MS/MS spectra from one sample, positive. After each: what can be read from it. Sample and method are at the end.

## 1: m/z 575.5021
**Large** 55.0549 [C4H7+]	57.0707 [C4H9+]	67.0550 [C5H7+]	69.0708 [C5H9+]	71.0863 [C5H11+]	81.0706 [C6H9+]	83.0863 [C6H11+]	85.1019 [C6H13+]	93.0704 [C7H9+]	95.0863 [C7H11+]	97.1015 [C7H13+]	109.1019 [C8H13+]	121.1011 [C9H13+]	123.1175 [C9H15+]	133.1014 [C10H13+]	135.1171 [C10H15+]	137.1329 [C10H17+]	220.9002	575.4996 [C37H67O4+ (precursor)]
**Small** 79.0549 [C6H7+]	91.0548 [C7H7+]	111.1172 [C8H15+]	147.1165 [C11H15+]	149.1332 [C11H17+]	175.1480 [C13H19+]	245.2258	263.2361	363.2614
-> Ion C37H67O4+, likely [M+H-H2O]+ of C37H68O5; structure open. Likely class: Glycerolipids. Estimated probability 0.94. Eluted at 752 s.

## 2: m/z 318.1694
**Large** 60.0452 [C2H6NO+]	106.0867 [C4H12NO2+]	272.1653 [C17H22NO2+ (loss of CH2O2)]	282.2807	300.2909	318.1718 [C18H24NO4+ (precursor)]
**Small** 57.0707 [C4H9+]	67.0549	71.0865 [C5H11+]	74.0608	81.0339 [C5H5O+]	86.0975	95.0858 [C7H11+]	98.9848	193.0872 [C11H13O3+]	197.0606	204.1014	216.1027 [C13H14NO2+]	223.0929	230.1197	244.1354	264.2682	270.2807	272.1319
-> Ion formula C18H24NO4+; adduct and structure open. Estimated probability 0.98. Eluted at 756 s.

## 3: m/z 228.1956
**Large** 55.0551 [C4H7+]	67.0550 [C5H7+]	69.0707 [C5H9+]	81.0706 [C6H9+]	83.0863 [C6H11+]	95.0862 [C7H11+]	97.0655 [C6H9O+]	97.1019 [C7H13+]	109.1018 [C8H13+]	111.0811 [C7H11O+]	116.9523	119.0859 [C9H11+]	119.9756	121.0654 [C8H9O+]	133.1016 [C10H13+ (loss of C3H13NO2)]	145.9550	147.1173 [C11H15+ (loss of C2H11NO2)]	151.0869	151.1485 [C11H19+ (loss of C2H7NO2)]	163.9413	163.9653	175.1489 [C13H19+ (loss of 2 H2O + NH3)]	182.0968	183.0809	193.0979	193.1594 [C13H21O+ (loss of H2O + NH3)]	211.0761	211.1089
-> Ion formula C13H26NO2+; adduct and structure open. Likely class: Carboxylic acids and derivatives. Estimated probability 0.99. Eluted at 752 s.

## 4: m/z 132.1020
**Large** 78.9998	86.0972 [C5H12N+ (loss of CH2O2)]	88.0051	89.0028
**Small** 69.0705	79.0185	79.9976	97.0098	111.0202	115.9641	132.1022 [C6H14NO2+ (precursor)]
-> Ion C6H14NO2+, likely [M+H]+ of C6H13NO2; structure open. Likely class: Carboxylic acids and derivatives. Estimated probability 0.98. Eluted at 750 s.
Structure candidates for C6H13NO2 [M+H]+, most likely first: Leucine, CC(C)CC(N)C(=O)O 13% | Isoleucine, CCC(C)C(N)C(=O)O 6% | Norleucine, CCCCC(N)C(=O)O 4% | something else 77%

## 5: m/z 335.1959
**Large** 67.0549 [C5H7+]	69.0703 [C5H9+]	81.0705 [C6H9+]	95.0498 [C6H7O+]	95.0858 [C7H11+]	98.9731	109.0292 [C6H5O2+]	109.1015 [C8H13+]	125.0961 [C8H13O+]	133.1006	137.0964 [C9H13O+]	147.0917 [C9H11N2+]	154.1251	165.0915 [C10H13O2+]	176.1069 [C11H14NO+]	178.1235 [C11H16NO+]	192.1387 [C12H18NO+]	197.0583	211.0753	221.1272	223.9441	279.0993	287.1560	289.1916 [C17H25N2O2+ (loss of CH2O2)]	293.0821	317.2122
-> Ion formula probably C18H27N2O4+. Estimated probability 0.56. Eluted at 754 s.

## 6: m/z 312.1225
**Large** 266.1182 [C17H16NO2+ (loss of CH2O2)]	312.1237 [C18H18NO4+ (precursor)]
**Small** 57.0708 [C4H9+]	71.0862	267.1217	294.1138	294.3172
-> Ion formula probably C18H18NO4+. Possibly formed in the source. Estimated probability 0.88. Eluted at 752 s.

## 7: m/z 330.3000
**Large** 57.0705 [C4H9+]	73.0292 [C3H5O2+]	74.0607 [C3H8NO+]	86.0970 [C5H12N+]	87.0448 [C4H7O2+]	88.0764 [C4H10NO+]	258.2430 [C15H32NO2+ (loss of C4H8O)]	270.2792	284.2591 [C17H34NO2+ (loss of C2H6O)]	313.2134	330.3012 [C19H40NO3+ (precursor)]
**Small** 69.0708 [C5H9+]	70.0656 [C4H8N+]	81.0703 [C6H9+]	83.0860 [C6H11+]	95.0861 [C7H11+]	148.0974 [C6H14NO3+]	173.9181	181.1336	212.2387 [C14H30N+]	220.8864	244.2625	277.1795	284.1296	285.2632	302.1772	306.1473	312.2892
-> Ion formula C19H40NO3+; adduct and structure open. Estimated probability 0.96. Eluted at 755 s.

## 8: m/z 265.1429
**Large** 55.0552 [C4H7+]	57.0708 [C4H9+]	67.0551 [C5H7+]	69.0707 [C5H9+]	71.0865 [C5H11+]	81.0707 [C6H9+]	83.0863 [C6H11+]	85.0652 [C5H9O+]	85.1014 [C6H13+]	93.0701 [C7H9+]	95.0863 [C7H11+]	97.0649 [C6H9O+]	97.1019 [C7H13+]	107.0864 [C8H11+]	109.1017 [C8H13+]	111.1175 [C8H15+]	121.1017 [C9H13+]	123.1174 [C9H15+]	135.1172 [C10H15+]	137.1318	149.0963 [C10H13O+]	149.1331 [C11H17+]	151.1474	163.1485 [C12H19+]	165.1630	177.0908	177.1633	247.2425
-> Ion formula C15H21O4+; adduct and structure open. Estimated probability 1.00. Eluted at 748 s.

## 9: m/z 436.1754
**Large** 307.1213 [C19H17NO3+•]	308.1290 [C19H18NO3+]	324.1235 [C19H18NO4+]	348.1233 [C21H18NO4+ (loss of C4H8O2)]	349.1314 [C21H19NO4+•]	350.1399 [C21H20NO4+ (loss of C4H6O2)]	418.1666 [C25H24NO5+ (loss of H2O)]	436.1770 [C25H26NO6+ (precursor)]
**Small** 55.0670	155.0115	189.1645	214.8166	242.0828 [C14H12NO3+]	282.1115	306.1142 [C19H16NO3+]	336.1233 [C20H18NO4+]	376.1544	390.1778	400.1558 [C25H22NO4+ (loss of 2 H2O)]
-> Ion formula probably C25H26NO6+. Estimated probability 0.80. Eluted at 757 s.

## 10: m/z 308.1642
**Large** 111.0811 [C7H11O+]	121.0653 [C8H9O+]	188.1074 [C12H14NO+]	308.1653 [C20H22NO2+ (precursor)]
**Small** 57.0707	69.0706 [C5H9+]	79.0553	81.0702 [C6H9+]	83.0860	93.0708	112.0841	122.0696	149.0608 [C9H9O2+]	189.1111	206.1258	267.0671	280.1003	280.1350 [C18H18NO2+ (loss of C2H4)]
-> Ion formula C20H22NO2+; adduct and structure open. Estimated probability 0.99. Eluted at 756 s.

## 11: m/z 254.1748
**Large** 177.1030	195.1138	208.1703 [C13H22NO+ (loss of CH2O2)]	237.1243
**Small** 69.0708	81.0705	83.0860	95.0864 [C7H11+]	109.1018 [C8H13+]	135.0919	140.0347 [C6H6NO3+]	168.1020 [C9H14NO2+ (loss of C5H10O)]	208.2070	209.1728	236.1292	254.1782 [C14H24NO3+ (precursor)]
-> Ion formula C14H24NO3+; adduct and structure open. Estimated probability 1.00. Eluted at 750 s.

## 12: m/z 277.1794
**Large** 67.0549 [C5H7+]	81.0707 [C6H9+]	93.0707 [C7H9+]	95.0862 [C7H11+]	107.0862 [C8H11+]	111.0445 [C6H7O2+]	115.9646	121.1017 [C9H13+]	135.1172 [C10H15+]	137.0601 [C8H9O2+]	147.1171 [C11H15+]	149.1327 [C11H17+]
**Small** 69.0706 [C5H9+]	79.0549 [C6H7+]	105.0699 [C8H9+]	109.1012 [C8H13+]	119.0858 [C9H11+]	133.1013 [C10H13+]	149.0959 [C10H13O+]	161.0963 [C11H13O+]	161.1325 [C12H17+]	163.1118 [C11H15O+]	165.1269	171.1177 [C13H15+]	175.1120 [C12H15O+]	213.9328	231.1743	259.2051
-> Ion formula C17H25O3+; adduct and structure open. Estimated probability 1.00. Eluted at 753 s.

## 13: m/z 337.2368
**Large** 67.0550 [C5H7+]	69.0707 [C5H9+]	81.0707 [C6H9+]	83.0862 [C6H11+]	93.0705 [C7H9+]	95.0862 [C7H11+]	99.0811 [C6H11O+]	107.0860 [C8H11+]	109.1016 [C8H13+]	111.0809 [C7H11O+]	121.1019 [C9H13+]	123.1176 [C9H15+]	133.1019 [C10H13+]	135.1175 [C10H15+]	139.1121 [C9H15O+]	147.0810 [C10H11O+]	147.1171 [C11H15+]	149.1327 [C11H17+]	165.1278 [C11H17O+]	175.0765 [C11H11O2+]	259.2062 [C18H27O+ (loss of C2H6O3)]	277.2171 [C18H29O2+ (loss of C2H4O2)]	295.2280 [C18H31O3+ (loss of C2H2O)]	337.2333
**Small** 55.0550 [C4H7+]	113.0965 [C7H13O+]	151.1121 [C10H15O+]	161.1330 [C12H17+]
-> Ion formula C20H33O4+; adduct and structure open. Estimated probability 1.00. Eluted at 749 s.

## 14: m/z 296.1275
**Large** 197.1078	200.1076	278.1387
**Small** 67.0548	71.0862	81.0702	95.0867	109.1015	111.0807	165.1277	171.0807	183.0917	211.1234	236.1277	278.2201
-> No annotation. Eluted at 751 s.

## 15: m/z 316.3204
**Large** 106.0869	316.3226 [C19H42NO2+ (precursor)]
**Small** 57.0707 [C4H9+]	60.0452	71.0863 [C5H11+]	73.0291 [C3H5O2+]	79.0781	81.0343	85.0291	85.1020 [C6H13+]	88.0764	98.9848	109.0291	127.0391	133.1015	134.0816	137.0967	147.0809	162.0915	173.0219	197.1329	207.0056	243.1390	244.2647 [C15H34NO+ (loss of C4H8O)]	270.1496	270.2795 [C17H36NO+ (loss of C2H6O)]	275.1650	289.1927
-> Ion formula C19H42NO2+; adduct and structure open. Estimated probability 0.94. Eluted at 756 s.

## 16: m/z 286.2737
**Large** 121.0289	192.1025	268.2643 [C17H34NO+ (loss of H2O)]	286.2756 [C17H36NO2+ (precursor)]
**Small** 86.0606	100.0765 [C5H10NO+]	222.0769	245.1288	269.2684
-> Ion formula C17H36NO2+; adduct and structure open. Estimated probability 1.00. Eluted at 751 s.

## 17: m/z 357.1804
**Large** 311.1766 [C19H23N2O2+ (loss of CH2O2)]	313.1918 [C19H25N2O2+ (loss of CO2)]	357.1815 [C20H25N2O4+ (precursor)]
**Small** 81.0704 [C6H9+]	83.0860	95.0862 [C7H11+]	107.0859	109.1017 [C8H13+]	114.0922 [C6H12NO+]	121.1013 [C9H13+]	133.1014	135.1176 [C10H15+]	147.1171 [C11H15+]	149.1330 [C11H17+]	161.1331 [C12H17+]	163.1482 [C12H19+]	175.1489 [C13H19+]	181.1232	195.1387 [C12H19O2+]	201.1641 [C15H21+]	215.1808 [C16H23+]	221.1540 [C14H21O2+]	243.1134	247.1696 [C16H23O2+]	255.1126	261.1851 [C17H25O2+ (loss of C3N2O2)]	270.2795	275.2020
-> Ion formula probably C20H25N2O4+. Estimated probability 0.52. Eluted at 754 s.

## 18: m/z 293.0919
**Large** 81.0706	95.0862	107.0864	185.0718 [C11H9N2O+]	247.0875 [C16H11N2O+ (loss of CH2O2)]	265.0980 [C16H13N2O2+ (loss of CO)]	275.0813	275.2018	293.0898
**Small** 67.0548 [C5H7+]	69.0704	79.0548 [C6H7+]	83.0860	93.0703	95.0496 [C6H7O+]	97.0651	109.1015	119.0858	121.1017	133.1012	135.1173	137.0961	147.1170	149.0964	151.1116	159.1172	163.1122	257.1901
-> Ion C17H13N2O3+, likely [M+H]+ of C17H12N2O3; structure open. Estimated probability 0.85. Eluted at 750 s.

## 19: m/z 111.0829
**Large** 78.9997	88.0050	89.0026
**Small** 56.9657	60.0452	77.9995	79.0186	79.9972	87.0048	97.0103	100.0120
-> Unassigned. Eluted at 755 s.

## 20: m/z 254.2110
**Large** 57.0707 [C4H9+]	69.0708 [C5H9+]	81.0707 [C6H9+]	83.0863 [C6H11+]	88.0765 [C4H10NO+]	95.0863 [C7H11+]	109.1019 [C8H13+]	121.1019 [C9H13+]	135.1172 [C10H15+]	140.0349	152.1438 [C10H18N+]	168.1026 [C9H14NO2+ (loss of C6H14)]	177.1030	191.1796 [C14H23+ (loss of CH5NO2)]	195.1136	208.1705 [C13H22NO+ (loss of C2H6O)]	208.2050	236.1308	236.1648	237.1243	254.2119 [C15H28NO2+ (precursor)]
**Small** 67.0550 [C5H7+]	97.1016 [C7H13+]	135.0925	138.1284 [C9H16N+]	149.1080	165.1031	226.2174 [C14H28NO+ (loss of CO)]
-> Ion formula C15H28NO2+; adduct and structure open. Estimated probability 0.99. Eluted at 749 s.

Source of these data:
Source given for the study: cereal vinegar sediment (food)
Acquired on: Q Exactive HF-X
Study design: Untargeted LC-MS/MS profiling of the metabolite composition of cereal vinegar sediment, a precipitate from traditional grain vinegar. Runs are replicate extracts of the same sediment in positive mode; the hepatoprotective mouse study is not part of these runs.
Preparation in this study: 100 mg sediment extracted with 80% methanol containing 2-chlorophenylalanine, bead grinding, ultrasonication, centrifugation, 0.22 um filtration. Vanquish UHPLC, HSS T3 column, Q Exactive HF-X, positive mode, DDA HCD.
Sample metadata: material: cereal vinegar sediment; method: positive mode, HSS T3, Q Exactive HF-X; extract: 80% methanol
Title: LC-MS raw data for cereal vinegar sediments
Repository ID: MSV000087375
